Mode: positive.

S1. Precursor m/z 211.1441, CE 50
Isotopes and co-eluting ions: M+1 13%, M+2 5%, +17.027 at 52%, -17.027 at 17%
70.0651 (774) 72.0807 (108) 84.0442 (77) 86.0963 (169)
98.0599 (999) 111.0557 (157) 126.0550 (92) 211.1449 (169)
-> Composition C11H19N2O2+; not identified further. Likely class: Carboxylic acids and derivatives. (p = 1.00). It comes off at 19.7 min.
Peaks: 211.1449 C11H19N2O2+ (precursor) | 126.0550 C6H8NO2+ (loss of C5H11N) | 111.0557 C5H7N2O+ | 98.0599 C5H8NO+ | 86.0963 C5H12N+ | 84.0442 C4H6NO+ | 72.0807 C4H10N+ | 70.0651 C4H8N+

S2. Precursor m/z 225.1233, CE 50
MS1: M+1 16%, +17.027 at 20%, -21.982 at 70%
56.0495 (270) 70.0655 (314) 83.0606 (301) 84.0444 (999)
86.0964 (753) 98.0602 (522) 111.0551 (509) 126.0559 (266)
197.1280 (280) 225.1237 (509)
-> Composition C11H17N2O3+; not identified further. Likely class: Carboxylic acids and derivatives. (p = 1.00). It comes off at 19.7 min.
Peaks: 225.1237 C11H17N2O3+ (precursor) | 197.1280 C10H17N2O2+ (loss of CO) | 111.0551 C5H7N2O+ | 98.0602 C5H8NO+ | 86.0964 C5H12N+ | 84.0444 C4H6NO+ | 83.0606 C4H7N2+ | 70.0655 C4H8N+ | 56.0495 C3H6N+

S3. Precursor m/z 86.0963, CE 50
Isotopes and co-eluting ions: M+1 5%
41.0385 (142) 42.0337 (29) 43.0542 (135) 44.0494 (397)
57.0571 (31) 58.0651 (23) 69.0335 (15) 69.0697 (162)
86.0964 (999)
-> Composition C5H12N+; not identified further. (p = 1.00). It comes off at 19.6 min.
Peaks: 86.0964 C5H12N+ (precursor) | 69.0697 C5H9+ (loss of NH3) | 58.0651 C3H8N+ (loss of C2H4) | 44.0494 C2H6N+ (loss of C3H6) | 43.0542 C3H7+ (loss of C2H5N) | 42.0337 C2H4N+ (loss of C3H8) | 41.0385 C3H5+ (loss of C2H7N)

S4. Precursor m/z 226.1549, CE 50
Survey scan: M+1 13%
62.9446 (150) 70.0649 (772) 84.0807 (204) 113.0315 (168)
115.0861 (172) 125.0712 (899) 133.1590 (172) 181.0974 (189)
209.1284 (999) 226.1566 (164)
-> Composition C11H20N3O2+; not identified further. Likely class: Carboxylic acids and derivatives. (p = 0.99). It comes off at 19.7 min.
Peaks: 226.1566 C11H20N3O2+ (precursor) | 209.1284 C11H17N2O2+ (loss of NH3) | 181.0974 C9H13N2O2+ (loss of C2H7N) | 125.0712 C6H9N2O+ | 115.0861 C5H11N2O+ | 84.0807 C5H10N+ | 70.0649 C4H8N+

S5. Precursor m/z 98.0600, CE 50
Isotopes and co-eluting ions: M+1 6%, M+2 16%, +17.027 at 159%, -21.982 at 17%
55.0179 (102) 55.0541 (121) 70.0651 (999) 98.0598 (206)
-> Composition C5H8NO+; not identified further. May be an in-source fragment. (p = 1.00). It comes off at 19.7 min.
Peaks: 98.0598 C5H8NO+ (precursor) | 70.0651 C4H8N+ (loss of CO) | 55.0541 C4H7+ (loss of HNCO) | 55.0179 C3H3O+ (loss of C2H5N)

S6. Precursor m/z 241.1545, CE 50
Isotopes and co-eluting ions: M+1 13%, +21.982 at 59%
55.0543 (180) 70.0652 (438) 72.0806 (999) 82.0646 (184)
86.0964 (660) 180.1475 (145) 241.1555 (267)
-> Composition C12H21N2O3+; not identified further. Likely class: Carboxylic acids and derivatives. (p = 1.00). It comes off at 19.6 min.
Peaks: 241.1555 C12H21N2O3+ (precursor) | 86.0964 C5H12N+ | 82.0646 C5H8N+ | 72.0806 C4H10N+ | 70.0652 C4H8N+ | 55.0543 C4H7+

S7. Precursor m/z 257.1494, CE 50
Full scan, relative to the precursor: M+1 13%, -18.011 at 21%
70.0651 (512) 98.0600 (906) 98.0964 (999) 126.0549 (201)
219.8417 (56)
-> C12H21N2O4+; most likely C12H20N2O4 as [M+H]+. No structure assigned. Likely class: Carboxylic acids and derivatives. (p = 0.89). It comes off at 19.6 min.
Peaks: 126.0549 C6H8NO2+ | 98.0964 C6H12N+ | 98.0600 C5H8NO+ | 70.0651 C4H8N+

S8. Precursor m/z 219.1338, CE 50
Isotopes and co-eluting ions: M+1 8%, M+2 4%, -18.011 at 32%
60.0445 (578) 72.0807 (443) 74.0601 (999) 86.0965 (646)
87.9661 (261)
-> C9H19N2O4+; most likely C9H18N2O4 as [M+H]+. No structure assigned. Likely class: Carboxylic acids and derivatives. (p = 0.99). It comes off at 19.6 min.
Peaks: 86.0965 C5H12N+ | 74.0601 C3H8NO+ | 72.0807 C4H10N+ | 60.0445 C2H6NO+

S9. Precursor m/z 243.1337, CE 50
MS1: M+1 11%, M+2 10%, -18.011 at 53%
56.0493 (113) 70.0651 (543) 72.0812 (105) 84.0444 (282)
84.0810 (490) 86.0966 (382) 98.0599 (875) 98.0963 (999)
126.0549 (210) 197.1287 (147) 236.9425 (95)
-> Composition C11H19N2O4+; not identified further. (p = 0.99). It comes off at 19.6 min.
Peaks: 197.1287 C10H17N2O2+ (loss of CH2O2) | 126.0549 C6H8NO2+ | 98.0963 C6H12N+ | 98.0599 C5H8NO+ | 86.0966 C5H12N+ | 84.0810 C5H10N+ | 84.0444 C4H6NO+ | 72.0812 C4H10N+ | 70.0651 C4H8N+ | 56.0493 C3H6N+

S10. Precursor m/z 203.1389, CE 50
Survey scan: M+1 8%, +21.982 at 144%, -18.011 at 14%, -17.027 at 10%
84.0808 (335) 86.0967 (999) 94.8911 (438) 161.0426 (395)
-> Composition C9H19N2O3+; not identified further. (p = 0.91). It comes off at 19.6 min.
Peaks: 86.0967 C5H12N+ | 84.0808 C5H10N+

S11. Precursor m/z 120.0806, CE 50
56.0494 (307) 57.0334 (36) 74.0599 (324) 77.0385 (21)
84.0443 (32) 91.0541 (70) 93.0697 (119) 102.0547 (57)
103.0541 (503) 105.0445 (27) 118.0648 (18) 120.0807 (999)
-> Composition C8H10N+; not identified further. May be an in-source fragment. (p = 1.00). It comes off at 19.7 min.
Peaks: 120.0807 C8H10N+ (precursor) | 103.0541 C8H7+ (loss of NH3) | 93.0697 C7H9+ (loss of HCN) | 91.0541 C7H7+ (loss of CH3N) | 77.0385 C6H5+ (loss of C2H5N) | 56.0494 C3H6N+ (loss of C5H4)

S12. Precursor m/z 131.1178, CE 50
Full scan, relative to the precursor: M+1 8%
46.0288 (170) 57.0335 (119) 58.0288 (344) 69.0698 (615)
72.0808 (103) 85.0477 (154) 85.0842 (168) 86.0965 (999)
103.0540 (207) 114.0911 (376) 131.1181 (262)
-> C6H15N2O+; most likely C6H14N2O as [M+H]+. No structure assigned. Likely class: Carboxylic acids and derivatives. (p = 0.97). It comes off at 19.7 min.
Peaks: 131.1181 C6H15N2O+ (precursor) | 114.0911 C6H12NO+ (loss of NH3) | 86.0965 C5H12N+ (loss of CH3NO) | 72.0808 C4H10N+ (loss of C2H5NO) | 69.0698 C5H9+ (loss of CH6N2O) | 58.0288 C2H4NO+ (loss of C4H11N) | 57.0335 C3H5O+ (loss of C3H10N2) | 46.0288 CH4NO+ (loss of C5H11N)
Structure candidates for C6H14N2O [M+H]+, most likely first: N-(5-aminopentyl)formamide, NCCCCCNC=O 0.45 | other 0.55

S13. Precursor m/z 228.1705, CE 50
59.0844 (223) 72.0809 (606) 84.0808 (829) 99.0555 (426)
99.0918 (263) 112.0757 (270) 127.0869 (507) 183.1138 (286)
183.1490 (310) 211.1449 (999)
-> Composition C11H22N3O2+; not identified further. (p = 0.97). It comes off at 19.6 min.
Peaks: 211.1449 C11H19N2O2+ (loss of NH3) | 183.1490 C10H19N2O+ (loss of CH3NO) | 127.0869 C6H11N2O+ | 112.0757 C6H10NO+ | 99.0918 C5H11N2+ | 99.0555 C4H7N2O+ | 84.0808 C5H10N+ | 72.0809 C4H10N+

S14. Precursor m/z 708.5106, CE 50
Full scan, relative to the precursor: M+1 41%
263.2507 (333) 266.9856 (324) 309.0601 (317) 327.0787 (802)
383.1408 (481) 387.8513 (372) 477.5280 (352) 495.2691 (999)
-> Unassigned. It comes off at 19.7 min.

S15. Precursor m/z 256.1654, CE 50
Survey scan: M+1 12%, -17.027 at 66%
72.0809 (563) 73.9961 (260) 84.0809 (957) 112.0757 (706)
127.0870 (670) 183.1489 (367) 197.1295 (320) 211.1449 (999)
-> Composition C12H22N3O3+; not identified further. Likely class: Carboxylic acids and derivatives. (p = 0.99). It comes off at 19.6 min.
Peaks: 211.1449 C11H19N2O2+ (loss of CH3NO) | 183.1489 C10H19N2O+ (loss of C2H3NO2) | 127.0870 C6H11N2O+ | 112.0757 C6H10NO+ | 84.0809 C5H10N+ | 72.0809 C4H10N+

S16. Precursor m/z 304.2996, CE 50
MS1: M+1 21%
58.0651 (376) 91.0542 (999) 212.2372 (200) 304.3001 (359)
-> Composition C21H38N+; not identified further. Likely class: Benzene and substituted derivatives. (p = 1.00). It comes off at 19.6 min.
Peaks: 304.3001 C21H38N+ (precursor) | 212.2372 C14H30N+ (loss of C7H8) | 91.0542 C7H7+ | 58.0651 C3H8N+

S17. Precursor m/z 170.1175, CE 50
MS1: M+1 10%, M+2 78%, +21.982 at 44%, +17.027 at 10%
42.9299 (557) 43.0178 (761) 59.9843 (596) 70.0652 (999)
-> Composition C9H16NO2+; not identified further. (p = 0.97). It comes off at 19.7 min.
Peaks: 70.0652 C4H8N+ | 43.0178 C2H3O+

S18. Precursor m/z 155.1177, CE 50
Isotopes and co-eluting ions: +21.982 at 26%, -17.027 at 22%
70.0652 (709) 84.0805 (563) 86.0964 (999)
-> Composition C8H15N2O+; not identified further. (p = 0.99). It comes off at 19.6 min.
Peaks: 86.0964 C5H12N+ (loss of C3H3NO) | 84.0805 C5H10N+ (loss of C3H5NO) | 70.0652 C4H8N+ (loss of C4H7NO)

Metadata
Mass spectrometer: Thermo Orbitrap Exploris 240
Sample: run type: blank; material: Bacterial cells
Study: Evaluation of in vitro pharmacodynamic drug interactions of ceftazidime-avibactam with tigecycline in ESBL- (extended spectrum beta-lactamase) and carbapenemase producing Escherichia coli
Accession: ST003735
